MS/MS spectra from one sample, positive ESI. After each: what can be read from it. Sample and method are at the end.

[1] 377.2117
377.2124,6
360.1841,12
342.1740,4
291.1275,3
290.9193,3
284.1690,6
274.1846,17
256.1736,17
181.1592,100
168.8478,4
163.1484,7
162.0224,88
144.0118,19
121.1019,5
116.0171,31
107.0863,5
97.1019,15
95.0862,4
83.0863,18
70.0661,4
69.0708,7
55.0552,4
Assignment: C17H33N2O5S+; most likely C17H32N2O5S as [M+H]+. No structure assigned. Likely class: Carboxylic acids and derivatives. Retention 812 s.
Possible structures for C17H32N2O5S [M+H]+ (probability): CCCCCCCCCC(O)CC(=O)NC(CS)C(=O)NCC(=O)O (in silico) 0.10; something else 0.90
Peaks: m/z 55.0552 C4H7+; m/z 69.0708 C5H9+; m/z 70.0661 C4H8N+; m/z 83.0863 C6H11+; m/z 95.0862 C7H11+; m/z 97.1019 C7H13+; m/z 107.0863 C8H11+; m/z 116.0171 C4H6NOS+; m/z 121.1019 C9H13+; m/z 144.0118 C5H6NO2S+; m/z 162.0224 C5H8NO3S+; m/z 163.1484 C12H19+; m/z 181.1592 C12H21O+; m/z 256.1736 C14H26NOS+; m/z 274.1846 C14H28NO2S+; m/z 284.1690 C15H26NO2S+ loss of C2H7NO3; m/z 377.2124 C17H33N2O5S+ (precursor)

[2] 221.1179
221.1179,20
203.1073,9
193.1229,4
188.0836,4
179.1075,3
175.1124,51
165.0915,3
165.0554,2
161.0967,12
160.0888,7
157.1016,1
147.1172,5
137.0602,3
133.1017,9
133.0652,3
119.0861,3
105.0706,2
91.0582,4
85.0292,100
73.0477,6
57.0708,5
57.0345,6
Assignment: Composition C13H17O3+; not identified further. Retention 830 s.
Peaks: m/z 57.0345 C3H5O+; m/z 57.0708 C4H9+; m/z 85.0292 C4H5O2+; m/z 133.1017 C10H13+ loss of C3H4O3; m/z 147.1172 C11H15+ loss of C2H2O3; m/z 161.0967 C11H13O+ loss of C2H4O2; m/z 175.1124 C12H15O+ loss of CH2O2; m/z 193.1229 C12H17O2+ loss of CO; m/z 203.1073 C13H15O2+ loss of H2O; m/z 221.1179 C13H17O3+ (precursor)

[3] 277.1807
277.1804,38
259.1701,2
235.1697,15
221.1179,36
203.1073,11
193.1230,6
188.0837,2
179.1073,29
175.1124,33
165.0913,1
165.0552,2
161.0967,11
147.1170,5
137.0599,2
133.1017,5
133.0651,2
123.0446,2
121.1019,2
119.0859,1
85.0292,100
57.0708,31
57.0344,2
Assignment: Composition C17H25O3+; not identified further. Retention 831 s.
Peaks: m/z 57.0708 C4H9+; m/z 85.0292 C4H5O2+; m/z 133.1017 C10H13+; m/z 147.1170 C11H15+; m/z 161.0967 C11H13O+; m/z 175.1124 C12H15O+; m/z 179.1073 C11H15O2+ loss of C6H10O; m/z 193.1230 C12H17O2+ loss of C5H8O; m/z 203.1073 C13H15O2+ loss of C4H10O; m/z 221.1179 C13H17O3+ loss of C4H8; m/z 235.1697 C15H23O2+ loss of C2H2O; m/z 277.1804 C17H25O3+ (precursor)

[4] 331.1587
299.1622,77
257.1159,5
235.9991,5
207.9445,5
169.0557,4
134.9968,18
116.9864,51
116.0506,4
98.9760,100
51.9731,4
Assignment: No confident match or formula. Retention 865 s.

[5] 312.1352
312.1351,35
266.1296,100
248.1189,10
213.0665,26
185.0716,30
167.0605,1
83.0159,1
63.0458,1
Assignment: C17H18N3O3+; most likely C17H17N3O3 as [M+H]+. No structure assigned. Retention 834 s.
Possible structures for C17H17N3O3 [M+H]+ (probability): CC(C)C(NC(=O)c1cc2c(cn1)[nH]c1ccccc12)C(=O)O 0.31; CC(C)C(NC(=O)c1nccc2c1[nH]c1ccccc12)C(=O)O (in silico) 0.09; something else 0.60
Peaks: m/z 185.0716 C11H9N2O+; m/z 213.0665 C12H9N2O2+ loss of C5H9NO; m/z 248.1189 C16H14N3+ loss of CH2O2 + H2O; m/z 266.1296 C16H16N3O+ loss of CH2O2; m/z 312.1351 C17H18N3O3+ (precursor)

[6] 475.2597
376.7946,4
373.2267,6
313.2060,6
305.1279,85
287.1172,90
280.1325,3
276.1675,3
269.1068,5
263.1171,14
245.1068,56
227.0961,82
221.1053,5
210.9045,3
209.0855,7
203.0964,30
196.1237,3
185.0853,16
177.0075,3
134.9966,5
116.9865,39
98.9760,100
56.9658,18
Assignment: Unassigned. Retention 779 s.

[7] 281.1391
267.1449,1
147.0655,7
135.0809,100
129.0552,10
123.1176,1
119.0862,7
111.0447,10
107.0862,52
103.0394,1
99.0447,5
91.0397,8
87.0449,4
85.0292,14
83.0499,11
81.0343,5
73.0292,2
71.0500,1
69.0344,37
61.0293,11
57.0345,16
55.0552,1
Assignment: Composition C15H21O5+; not identified further. Retention 823 s.
Possible structures for C15H22O6 [M+H-H2O]+ (probability): Cc1ccc(C2OC(CO)C(O)C(C(O)CO)O2)cc1C 0.27; Cc1ccc(C2OCC(O)C(C(O)C(O)CO)O2)cc1C 0.09; Cc1ccc(C2OCC(O)C(C(O)C(O)CO)O2)c(C)c1 0.07; something else 0.57
Peaks: m/z 57.0345 C3H5O+; m/z 61.0293 C2H5O2+; m/z 69.0344 C4H5O+; m/z 81.0343 C5H5O+; m/z 83.0499 C5H7O+; m/z 85.0292 C4H5O2+; m/z 91.0397 C3H7O3+; m/z 99.0447 C5H7O2+; m/z 107.0862 C8H11+; m/z 111.0447 C6H7O2+; m/z 119.0862 C9H11+; m/z 129.0552 C6H9O3+; m/z 135.0809 C9H11O+; m/z 147.0655 C6H11O4+

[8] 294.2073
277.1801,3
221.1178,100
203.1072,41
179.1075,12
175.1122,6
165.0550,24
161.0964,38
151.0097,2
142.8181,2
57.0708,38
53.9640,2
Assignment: Composition C17H28NO3+; not identified further. Likely class: Benzene and substituted derivatives. Retention 842 s.
Peaks: m/z 57.0708 C4H9+; m/z 161.0964 C11H13O+; m/z 165.0550 C9H9O3+; m/z 175.1122 C12H15O+; m/z 179.1075 C11H15O2+; m/z 221.1178 C13H17O3+ loss of C4H11N

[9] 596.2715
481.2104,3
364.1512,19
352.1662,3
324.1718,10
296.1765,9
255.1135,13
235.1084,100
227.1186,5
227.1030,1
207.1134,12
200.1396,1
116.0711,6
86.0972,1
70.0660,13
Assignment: Unassigned. Retention 763 s.

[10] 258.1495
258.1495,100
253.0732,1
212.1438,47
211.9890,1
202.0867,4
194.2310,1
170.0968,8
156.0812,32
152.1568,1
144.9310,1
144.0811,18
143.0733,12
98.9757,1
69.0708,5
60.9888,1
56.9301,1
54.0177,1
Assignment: C16H20NO2+; most likely C16H19NO2 as [M+H]+. No structure assigned. Likely class: Carboxylic acids and derivatives. Retention 864 s.
Possible structures for C16H19NO2 [M+H]+ (probability): 4-methyl-2-(naphthalen-2-ylamino)pentanoic acid, CC(C)CC(Nc1ccc2ccccc2c1)C(=O)O 0.16; something else 0.84
Peaks: m/z 69.0708 C5H9+; m/z 143.0733 C10H9N+•; m/z 144.0811 C10H10N+; m/z 156.0812 C11H10N+; m/z 170.0968 C12H12N+ loss of C4H8O2; m/z 202.0867 C12H12NO2+ loss of C4H8; m/z 212.1438 C15H18N+ loss of CH2O2; m/z 258.1495 C16H20NO2+ (precursor)

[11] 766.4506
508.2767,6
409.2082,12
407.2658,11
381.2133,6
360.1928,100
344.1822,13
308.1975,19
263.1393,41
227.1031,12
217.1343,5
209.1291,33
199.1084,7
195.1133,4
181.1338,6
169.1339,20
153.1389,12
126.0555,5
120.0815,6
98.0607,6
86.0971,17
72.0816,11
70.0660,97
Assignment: C40H60N7O8+; most likely C40H59N7O8 as [M+H]+. No structure assigned. Retention 750 s.
Peaks: m/z 70.0660 C4H8N+; m/z 72.0816 C4H10N+; m/z 86.0971 C5H12N+; m/z 98.0607 C5H8NO+; m/z 120.0815 C8H10N+; m/z 126.0555 C6H8NO2+; m/z 153.1389 C9H17N2+; m/z 169.1339 C9H17N2O+; m/z 181.1338 C10H17N2O+; m/z 195.1133 C10H15N2O2+; m/z 199.1084 C9H15N2O3+; m/z 209.1291 C11H17N2O2+; m/z 217.1343 C13H17N2O+; m/z 227.1031 C10H15N2O4+; m/z 263.1393 C14H19N2O3+; m/z 308.1975 C16H26N3O3+; m/z 344.1822 C15H26N3O6+; m/z 360.1928 C19H26N3O4+; m/z 409.2082 C17H27N7O5+•

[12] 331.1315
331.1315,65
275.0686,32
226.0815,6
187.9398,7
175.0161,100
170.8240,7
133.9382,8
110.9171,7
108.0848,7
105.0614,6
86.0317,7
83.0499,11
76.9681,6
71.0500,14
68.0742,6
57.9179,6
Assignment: No annotation. Retention 844 s.

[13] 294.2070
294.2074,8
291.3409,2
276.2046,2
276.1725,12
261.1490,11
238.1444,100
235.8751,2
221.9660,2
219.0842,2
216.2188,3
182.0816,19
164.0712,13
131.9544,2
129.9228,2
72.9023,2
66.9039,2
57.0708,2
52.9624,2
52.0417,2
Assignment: C17H28NO3+; most likely C17H27NO3 as [M+H]+. No structure assigned. Retention 863 s.
Peaks: m/z 164.0712 C9H10NO2+; m/z 182.0816 C9H12NO3+; m/z 238.1444 C13H20NO3+ loss of C4H8; m/z 276.1725 C17H24O3+•; m/z 294.2074 C17H28NO3+ (precursor)

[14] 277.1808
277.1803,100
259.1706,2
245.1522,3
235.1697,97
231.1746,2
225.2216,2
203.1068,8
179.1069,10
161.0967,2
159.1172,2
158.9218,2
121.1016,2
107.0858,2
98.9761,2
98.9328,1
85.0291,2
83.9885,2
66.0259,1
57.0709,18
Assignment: Composition C17H25O3+; not identified further. Retention 796 s.
Peaks: m/z 57.0709 C4H9+; m/z 179.1069 C11H15O2+ loss of C6H10O; m/z 203.1068 C13H15O2+ loss of C4H10O; m/z 235.1697 C15H23O2+ loss of C2H2O; m/z 277.1803 C17H25O3+ (precursor)

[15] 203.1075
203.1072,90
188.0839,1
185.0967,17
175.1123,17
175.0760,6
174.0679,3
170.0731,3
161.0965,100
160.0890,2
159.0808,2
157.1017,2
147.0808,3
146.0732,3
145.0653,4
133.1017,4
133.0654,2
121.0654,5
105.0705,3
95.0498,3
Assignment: Composition C13H15O2+; not identified further. Retention 861 s.
Peaks: m/z 121.0654 C8H9O+ loss of C5H6O; m/z 145.0653 C10H9O+ loss of C3H6O; m/z 161.0965 C11H13O+ loss of C2H2O; m/z 175.0760 C11H11O2+ loss of C2H4; m/z 175.1123 C12H15O+ loss of CO; m/z 185.0967 C13H13O+ loss of H2O; m/z 203.1072 C13H15O2+ (precursor)

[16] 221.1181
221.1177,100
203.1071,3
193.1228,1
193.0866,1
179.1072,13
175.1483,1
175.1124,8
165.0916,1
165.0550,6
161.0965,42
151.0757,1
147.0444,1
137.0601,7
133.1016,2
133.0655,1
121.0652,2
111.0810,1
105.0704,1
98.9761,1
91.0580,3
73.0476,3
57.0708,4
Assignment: Composition C13H17O3+; not identified further. Retention 861 s.
Peaks: m/z 57.0708 C4H9+; m/z 121.0652 C8H9O+; m/z 137.0601 C8H9O2+ loss of C5H8O; m/z 161.0965 C11H13O+ loss of C2H4O2; m/z 165.0550 C9H9O3+ loss of C4H8; m/z 175.1124 C12H15O+ loss of CH2O2; m/z 179.1072 C11H15O2+ loss of C2H2O; m/z 203.1071 C13H15O2+ loss of H2O; m/z 221.1177 C13H17O3+ (precursor)

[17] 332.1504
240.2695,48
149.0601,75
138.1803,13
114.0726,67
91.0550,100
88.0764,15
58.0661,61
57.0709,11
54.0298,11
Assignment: Composition C18H22NO5+; not identified further. Retention 817 s.
Peaks: m/z 57.0709 C4H9+; m/z 91.0550 C7H7+; m/z 149.0601 C9H9O2+

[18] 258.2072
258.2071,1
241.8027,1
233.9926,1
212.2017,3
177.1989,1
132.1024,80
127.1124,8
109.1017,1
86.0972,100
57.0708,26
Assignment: Leu-C8:0, C14H27NO3, [M+H]+, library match (level 2). SMILES CCCCCCCC(=O)NC(CC(C)C)C(=O)O Stereochemistry is not determined. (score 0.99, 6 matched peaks). Retention 833 s.
Peaks: m/z 57.0708 C4H9+; m/z 86.0972 C5H12N+; m/z 109.1017 C8H13+; m/z 127.1124 C8H15O+; m/z 132.1024 C6H14NO2+; m/z 212.2017 C13H26NO+ loss of CH2O2; m/z 258.2071 C14H28NO3+ (precursor)

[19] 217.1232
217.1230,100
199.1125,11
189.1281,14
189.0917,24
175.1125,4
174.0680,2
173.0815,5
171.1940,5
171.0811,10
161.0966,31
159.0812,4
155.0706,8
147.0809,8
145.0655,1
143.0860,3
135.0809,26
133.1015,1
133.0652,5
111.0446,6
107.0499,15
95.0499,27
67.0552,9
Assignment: Composition C14H17O2+; not identified further. Retention 781 s.
Peaks: m/z 67.0552 C5H7+; m/z 95.0499 C6H7O+; m/z 107.0499 C7H7O+; m/z 111.0446 C6H7O2+; m/z 133.0652 C9H9O+ loss of C5H8O; m/z 135.0809 C9H11O+ loss of C5H6O; m/z 143.0860 C11H11+ loss of C3H6O2; m/z 147.0809 C10H11O+ loss of C4H6O; m/z 159.0812 C11H11O+ loss of C3H6O; m/z 161.0966 C11H13O+ loss of C3H4O; m/z 171.0811 C12H11O+ loss of C2H6O; m/z 175.1125 C12H15O+ loss of C2H2O; m/z 189.0917 C12H13O2+ loss of C2H4; m/z 189.1281 C13H17O+ loss of CO; m/z 199.1125 C14H15O+ loss of H2O; m/z 217.1230 C14H17O2+ (precursor)

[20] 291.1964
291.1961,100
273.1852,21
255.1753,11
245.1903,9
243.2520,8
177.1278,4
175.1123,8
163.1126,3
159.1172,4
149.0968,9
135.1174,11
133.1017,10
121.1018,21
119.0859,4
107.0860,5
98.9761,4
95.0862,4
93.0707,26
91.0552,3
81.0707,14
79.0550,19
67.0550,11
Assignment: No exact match. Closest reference: FA 18:3;O ([M+H-H2O]+ 277.2162), shifted by +13.9793 (+O -H2). That gives C18H27O3+. The link is tentative. Retention 821 s.
Peaks: m/z 67.0550 C5H7+; m/z 79.0550 C6H7+; m/z 81.0707 C6H9+; m/z 91.0552 C7H7+; m/z 93.0707 C7H9+; m/z 95.0862 C7H11+; m/z 107.0860 C8H11+; m/z 119.0859 C9H11+; m/z 121.1018 C9H13+; m/z 133.1017 C10H13+; m/z 135.1174 C10H15+; m/z 149.0968 C10H13O+; m/z 159.1172 C12H15+; m/z 163.1126 C11H15O+; m/z 175.1123 C12H15O+; m/z 177.1278 C12H17O+; m/z 255.1753 C18H23O+ loss of 2 H2O; m/z 273.1852 C18H25O2+ loss of H2O; m/z 291.1961 C18H27O3+ (precursor)

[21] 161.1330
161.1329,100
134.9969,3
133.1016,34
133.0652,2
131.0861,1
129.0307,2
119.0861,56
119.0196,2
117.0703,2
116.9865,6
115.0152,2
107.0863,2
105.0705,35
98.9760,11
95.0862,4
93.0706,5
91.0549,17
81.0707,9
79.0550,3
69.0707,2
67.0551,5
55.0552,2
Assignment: Composition C12H17+; not identified further. Retention 840 s.
Peaks: m/z 67.0551 C5H7+ loss of C7H10; m/z 79.0550 C6H7+ loss of C6H10; m/z 81.0707 C6H9+ loss of C6H8; m/z 91.0549 C7H7+ loss of C5H10; m/z 93.0706 C7H9+ loss of C5H8; m/z 95.0862 C7H11+ loss of C5H6; m/z 105.0705 C8H9+ loss of C4H8; m/z 119.0861 C9H11+ loss of C3H6; m/z 133.1016 C10H13+ loss of C2H4; m/z 161.1329 C12H17+ (precursor)

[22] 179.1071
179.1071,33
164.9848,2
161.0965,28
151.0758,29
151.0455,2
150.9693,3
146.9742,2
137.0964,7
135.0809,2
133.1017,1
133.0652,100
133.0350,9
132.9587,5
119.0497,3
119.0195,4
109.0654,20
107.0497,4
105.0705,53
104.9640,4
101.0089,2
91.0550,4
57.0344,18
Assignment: C11H15O2+; most likely C11H14O2 as [M+H]+. No structure assigned. Retention 754 s.
Peaks: m/z 57.0344 C3H5O+; m/z 105.0705 C8H9+ loss of C3H6O2; m/z 109.0654 C7H9O+ loss of C4H6O; m/z 133.0652 C9H9O+ loss of C2H6O; m/z 137.0964 C9H13O+ loss of C2H2O; m/z 151.0758 C9H11O2+ loss of C2H4; m/z 161.0965 C11H13O+ loss of H2O; m/z 179.1071 C11H15O2+ (precursor)

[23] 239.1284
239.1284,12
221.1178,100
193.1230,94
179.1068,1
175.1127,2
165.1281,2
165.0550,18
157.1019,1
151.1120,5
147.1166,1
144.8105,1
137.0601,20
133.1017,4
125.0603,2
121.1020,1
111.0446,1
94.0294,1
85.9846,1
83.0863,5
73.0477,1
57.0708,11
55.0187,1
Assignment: C13H19O4+; most likely C13H18O4 as [M+H]+. No structure assigned. Retention 846 s.
Peaks: m/z 57.0708 C4H9+; m/z 83.0863 C6H11+; m/z 133.1017 C10H13+; m/z 137.0601 C8H9O2+; m/z 151.1120 C10H15O+ loss of C3H4O3; m/z 165.0550 C9H9O3+ loss of C4H10O; m/z 193.1230 C12H17O2+ loss of CH2O2; m/z 221.1178 C13H17O3+ loss of H2O; m/z 239.1284 C13H19O4+ (precursor)

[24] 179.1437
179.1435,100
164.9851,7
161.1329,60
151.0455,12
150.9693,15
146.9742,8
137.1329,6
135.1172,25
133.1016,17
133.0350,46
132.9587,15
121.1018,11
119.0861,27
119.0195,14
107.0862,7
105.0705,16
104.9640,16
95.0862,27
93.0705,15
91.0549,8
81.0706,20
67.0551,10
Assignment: Composition C12H19O+; not identified further. Retention 837 s.
Peaks: m/z 67.0551 C5H7+; m/z 81.0706 C6H9+ loss of C6H10O; m/z 91.0549 C7H7+ loss of C5H12O; m/z 93.0705 C7H9+ loss of C5H10O; m/z 95.0862 C7H11+ loss of C5H8O; m/z 105.0705 C8H9+ loss of C4H10O; m/z 107.0862 C8H11+ loss of C4H8O; m/z 119.0861 C9H11+ loss of C3H8O; m/z 121.1018 C9H13+ loss of C3H6O; m/z 133.1016 C10H13+ loss of C2H6O; m/z 135.1172 C10H15+ loss of C2H4O; m/z 137.1329 C10H17+ loss of C2H2O; m/z 161.1329 C12H17+ loss of H2O; m/z 179.1435 C12H19O+ (precursor)

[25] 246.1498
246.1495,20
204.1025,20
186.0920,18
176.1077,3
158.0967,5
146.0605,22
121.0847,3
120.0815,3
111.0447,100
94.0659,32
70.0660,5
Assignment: Composition C15H20NO2+; not identified further. Retention 789 s.
Peaks: m/z 70.0660 C4H8N+; m/z 94.0659 C6H8N+; m/z 111.0447 C6H7O2+; m/z 146.0605 C9H8NO+; m/z 158.0967 C11H12N+ loss of C4H8O2; m/z 186.0920 C12H12NO+ loss of C3H8O; m/z 204.1025 C12H14NO2+ loss of C3H6; m/z 246.1495 C15H20NO2+ (precursor)

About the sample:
Sample origin: Pseudomonas fluorescens
MS platform: Q Exactive
Preparation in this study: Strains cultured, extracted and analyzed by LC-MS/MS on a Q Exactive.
Sample metadata: strain: XD-MeHg-B2
Dataset: Tiny Earth JGI strains Batch 1
Tags: Tiny Earth, JGI, Antibiotic Discovery
